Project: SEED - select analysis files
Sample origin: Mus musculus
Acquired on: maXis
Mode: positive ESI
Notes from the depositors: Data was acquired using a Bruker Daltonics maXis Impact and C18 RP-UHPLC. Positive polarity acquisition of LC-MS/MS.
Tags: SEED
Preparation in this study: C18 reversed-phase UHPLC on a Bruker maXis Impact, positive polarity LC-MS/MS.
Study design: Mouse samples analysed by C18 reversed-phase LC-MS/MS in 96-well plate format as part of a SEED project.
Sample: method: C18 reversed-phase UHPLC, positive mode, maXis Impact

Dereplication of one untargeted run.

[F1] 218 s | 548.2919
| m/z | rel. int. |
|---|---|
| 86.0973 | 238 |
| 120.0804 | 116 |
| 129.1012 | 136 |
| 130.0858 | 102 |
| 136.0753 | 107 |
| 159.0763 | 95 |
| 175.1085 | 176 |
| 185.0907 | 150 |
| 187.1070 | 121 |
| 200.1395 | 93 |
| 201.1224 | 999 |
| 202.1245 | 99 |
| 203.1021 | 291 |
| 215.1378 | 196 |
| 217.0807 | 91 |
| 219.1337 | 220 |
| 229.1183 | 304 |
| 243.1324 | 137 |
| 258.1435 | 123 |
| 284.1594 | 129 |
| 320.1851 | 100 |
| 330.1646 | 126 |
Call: Likely formula C23H41N5O10 ([M+H]+, ion C23H42N5O10+). Estimated probability 0.93.
Peak formulas, by exact mass: 330.1646 = C14H24N3O6+; 320.1851 = C18H26NO4+; 284.1594 = C13H22N3O4+; 258.1435 = C11H20N3O4+; 243.1324 = C11H19N2O4+; 229.1183 = C10H17N2O4+; 219.1337 = C9H19N2O4+; 217.0807 = C8H13N2O5+; 215.1378 = C10H19N2O3+; 203.1021 = C8H15N2O4+; 201.1224 = C9H17N2O3+; 200.1395 = C9H18N3O2+; 187.1070 = C8H15N2O3+; 185.0907 = C8H13N2O3+; 159.0763 = C6H11N2O3+; 136.0753 = C8H10NO+; 130.0858 = C6H12NO2+; 129.1012 = C6H13N2O+; 120.0804 = C8H10N+

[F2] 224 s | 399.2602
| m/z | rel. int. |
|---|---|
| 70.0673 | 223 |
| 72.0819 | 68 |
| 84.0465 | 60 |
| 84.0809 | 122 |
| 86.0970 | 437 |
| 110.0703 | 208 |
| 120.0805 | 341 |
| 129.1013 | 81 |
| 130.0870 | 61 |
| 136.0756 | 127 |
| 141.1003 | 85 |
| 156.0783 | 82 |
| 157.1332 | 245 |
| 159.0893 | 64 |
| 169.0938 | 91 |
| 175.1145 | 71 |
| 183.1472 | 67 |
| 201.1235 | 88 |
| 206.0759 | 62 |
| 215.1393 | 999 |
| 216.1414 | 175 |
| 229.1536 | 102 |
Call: Likely formula C19H34N4O5 ([M+H]+, ion C19H35N4O5+). Class: Polypeptides. Estimated probability 0.95.
Structure candidates for C19H34N4O5 [M+H]+, most likely first: CCC(C)C(NC(=O)C(C)N)C(=O)N1CCCC1C(=O)NC(C(=O)O)C(C)C (in silico) (7%); CC(C)CC(NC(=O)C(C)N)C(=O)N1CCCC1C(=O)NC(C(=O)O)C(C)C (in silico) (6%); CC(C)CC(N)C(=O)NC(C)C(=O)N1CCCC1C(=O)NC(C(=O)O)C(C)C (in silico) (3%); not listed (84%)
Peak formulas, by exact mass: 229.1536 = C11H21N2O3+; 215.1393 = C10H19N2O3+; 206.0759 = C6H12N3O5+; 201.1235 = C9H17N2O3+; 157.1332 = C8H17N2O+; 136.0756 = C8H10NO+; 129.1013 = C6H13N2O+; 120.0805 = C8H10N+; 110.0703 = C5H8N3+; 86.0970 = C5H12N+; 84.0809 = C5H10N+

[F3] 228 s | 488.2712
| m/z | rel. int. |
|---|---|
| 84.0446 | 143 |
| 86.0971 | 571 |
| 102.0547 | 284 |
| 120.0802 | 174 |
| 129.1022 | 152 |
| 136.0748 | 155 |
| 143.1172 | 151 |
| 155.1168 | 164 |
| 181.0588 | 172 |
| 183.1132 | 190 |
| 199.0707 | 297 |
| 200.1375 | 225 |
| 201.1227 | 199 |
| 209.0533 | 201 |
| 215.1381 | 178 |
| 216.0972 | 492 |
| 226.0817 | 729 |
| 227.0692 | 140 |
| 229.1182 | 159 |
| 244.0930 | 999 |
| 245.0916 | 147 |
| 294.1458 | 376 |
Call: Likely formula C21H37N5O8 ([M+H]+, ion C21H38N5O8+). Estimated probability 0.96.
Peak formulas, by exact mass: 294.1458 = C16H22O5+•; 245.0916 = C13H13N2O3+; 244.0930 = C9H14N3O5+; 229.1182 = C10H17N2O4+; 227.0692 = C14H11O3+; 226.0817 = C9H12N3O4+; 216.0972 = C8H14N3O4+; 215.1381 = C10H19N2O3+; 201.1227 = C9H17N2O3+; 199.0707 = C8H11N2O4+; 183.1132 = C9H15N2O2+; 181.0588 = C6H7N5O2+•; 155.1168 = C8H15N2O+; 143.1172 = C7H15N2O+; 136.0748 = C8H10NO+; 129.1022 = C6H13N2O+; 120.0802 = C8H10N+; 102.0547 = C4H8NO2+; 86.0971 = C5H12N+; 84.0446 = C4H6NO+

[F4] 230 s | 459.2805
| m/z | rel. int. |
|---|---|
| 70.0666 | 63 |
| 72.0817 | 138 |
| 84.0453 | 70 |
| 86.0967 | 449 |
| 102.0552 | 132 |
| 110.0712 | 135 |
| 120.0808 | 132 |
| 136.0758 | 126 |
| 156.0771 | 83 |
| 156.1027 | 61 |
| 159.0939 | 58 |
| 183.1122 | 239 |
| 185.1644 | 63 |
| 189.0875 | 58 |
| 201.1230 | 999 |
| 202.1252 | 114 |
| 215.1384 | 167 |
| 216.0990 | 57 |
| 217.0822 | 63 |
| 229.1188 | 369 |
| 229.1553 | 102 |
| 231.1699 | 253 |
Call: Likely formula C21H38N4O7 ([M+H]+, ion C21H39N4O7+). Estimated probability 0.96.
Structure candidates for C21H38N4O7 [M+H]+, most likely first: CC(C)CC(NC(=O)C(NC(=O)C(N)CCC(=O)O)C(C)C)C(=O)NC(C(=O)O)C(C)C (in silico) (11%); CCC(C)C(NC(=O)C(NC(=O)C(N)CCC(=O)O)C(C)C)C(=O)NC(C(=O)O)C(C)C (in silico) (4%); not listed (85%)
Peak formulas, by exact mass: 231.1699 = C11H23N2O3+; 229.1553 = C11H21N2O3+; 229.1188 = C10H17N2O4+; 217.0822 = C8H13N2O5+; 215.1384 = C10H19N2O3+; 201.1230 = C9H17N2O3+; 189.0875 = C7H13N2O4+; 185.1644 = C10H21N2O+; 183.1122 = C9H15N2O2+; 156.0771 = C6H10N3O2+; 136.0758 = C8H10NO+; 120.0808 = C8H10N+; 110.0712 = C5H8N3+; 102.0552 = C4H8NO2+; 86.0967 = C5H12N+

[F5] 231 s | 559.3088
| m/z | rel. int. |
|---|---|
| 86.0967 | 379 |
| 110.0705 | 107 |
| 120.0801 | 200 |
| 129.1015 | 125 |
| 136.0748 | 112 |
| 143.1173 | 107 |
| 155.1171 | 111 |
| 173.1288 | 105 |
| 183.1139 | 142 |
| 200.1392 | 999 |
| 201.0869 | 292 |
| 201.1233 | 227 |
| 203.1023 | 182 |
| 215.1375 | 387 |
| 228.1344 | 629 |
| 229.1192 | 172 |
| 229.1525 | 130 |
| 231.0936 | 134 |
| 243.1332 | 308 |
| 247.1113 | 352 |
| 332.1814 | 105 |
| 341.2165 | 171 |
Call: Likely formula C24H42N6O9 ([M+H]+, ion C24H43N6O9+). Estimated probability 0.94.
Peak formulas, by exact mass: 332.1814 = C14H26N3O6+; 247.1113 = C18H15O+; 243.1332 = C11H19N2O4+; 231.0936 = C4H15N4O7+; 229.1192 = C11H13N6+; 228.1344 = C10H18N3O3+; 215.1375 = C10H19N2O3+; 201.1233 = C9H17N2O3+; 200.1392 = C9H18N3O2+; 173.1288 = C8H17N2O2+; 155.1171 = C8H15N2O+; 143.1173 = C7H15N2O+; 136.0748 = C8H10NO+; 129.1015 = C6H13N2O+; 120.0801 = C8H10N+; 110.0705 = C5H8N3+; 86.0967 = C5H12N+

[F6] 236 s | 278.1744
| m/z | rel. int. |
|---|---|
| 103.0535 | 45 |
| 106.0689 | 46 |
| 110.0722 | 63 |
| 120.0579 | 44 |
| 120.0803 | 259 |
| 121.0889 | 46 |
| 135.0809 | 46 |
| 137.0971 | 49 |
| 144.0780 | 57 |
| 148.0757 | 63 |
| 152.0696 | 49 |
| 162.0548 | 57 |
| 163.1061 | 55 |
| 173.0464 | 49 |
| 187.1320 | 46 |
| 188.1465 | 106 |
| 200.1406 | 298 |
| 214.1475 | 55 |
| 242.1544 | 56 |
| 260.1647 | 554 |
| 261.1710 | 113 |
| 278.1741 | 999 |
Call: Likely formula C16H23NO3 ([M+H]+, ion C16H24NO3+). Estimated probability 0.94.
Structure candidates for C16H23NO3 [M+H]+, most likely first: CC1CC2CC(=O)C3(O)CC4CN5CCCC23C5(C1)O4 (5%); CC1CC2(O)N3CC=CC24C(CCC3)C(=O)CC4C1O (4%); CC1C=C2N3CCC(O)C24C(CC(=O)C4CC(O)C3)C1 (3%); not listed (88%)
Peak formulas, by exact mass: 278.1741 = precursor; 260.1647 = C16H22NO2+ loss of H2O; 242.1544 = C16H20NO+ loss of 2 H2O; 187.1320 = C10H19O3+ loss of C6H5N; 162.0548 = C9H8NO2+; 152.0696 = C8H10NO2+; 148.0757 = C9H10NO+; 135.0809 = C9H11O+; 120.0803 = C8H10N+; 103.0535 = C8H7+

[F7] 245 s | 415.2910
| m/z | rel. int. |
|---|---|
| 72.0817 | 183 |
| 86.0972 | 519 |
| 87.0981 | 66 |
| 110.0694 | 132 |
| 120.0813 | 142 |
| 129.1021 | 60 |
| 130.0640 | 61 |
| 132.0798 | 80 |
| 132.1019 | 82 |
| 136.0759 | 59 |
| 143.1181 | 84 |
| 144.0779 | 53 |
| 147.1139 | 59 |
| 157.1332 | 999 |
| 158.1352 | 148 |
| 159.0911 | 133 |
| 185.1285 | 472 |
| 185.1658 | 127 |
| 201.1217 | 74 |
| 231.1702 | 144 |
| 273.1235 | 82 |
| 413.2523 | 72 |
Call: Likely formula C20H38N4O5 ([M+H]+, ion C20H39N4O5+). Estimated probability 0.96.
Peak formulas, by exact mass: 231.1702 = C11H23N2O3+; 201.1217 = C9H17N2O3+; 185.1285 = C9H17N2O2+; 159.0911 = C10H11N2+; 157.1332 = C8H17N2O+; 143.1181 = C7H15N2O+; 136.0759 = C8H10NO+; 132.1019 = C6H14NO2+; 132.0798 = C9H10N+; 130.0640 = C9H8N+; 129.1021 = C6H13N2O+; 120.0813 = C8H10N+; 86.0972 = C5H12N+

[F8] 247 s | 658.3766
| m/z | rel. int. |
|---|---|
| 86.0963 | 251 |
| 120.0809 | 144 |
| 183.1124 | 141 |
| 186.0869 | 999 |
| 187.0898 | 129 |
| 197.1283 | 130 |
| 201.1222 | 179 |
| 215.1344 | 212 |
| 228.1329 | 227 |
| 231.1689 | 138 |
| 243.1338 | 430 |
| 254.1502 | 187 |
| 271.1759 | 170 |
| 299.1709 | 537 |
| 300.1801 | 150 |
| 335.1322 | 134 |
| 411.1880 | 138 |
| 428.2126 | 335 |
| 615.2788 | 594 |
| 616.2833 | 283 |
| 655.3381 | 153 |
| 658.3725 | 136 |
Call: Likely formula C29H51N7O10 ([M+H]+, ion C29H52N7O10+). Estimated probability 0.96.
Peak formulas, by exact mass: 658.3725 = precursor; 428.2126 = C18H30N5O7+; 271.1759 = C12H23N4O3+; 254.1502 = C12H20N3O3+; 231.1689 = C11H23N2O3+; 228.1329 = C10H18N3O3+; 201.1222 = C9H17N2O3+; 197.1283 = C10H17N2O2+; 186.0869 = C7H12N3O3+; 183.1124 = C9H15N2O2+; 120.0809 = C8H10N+; 86.0963 = C5H12N+
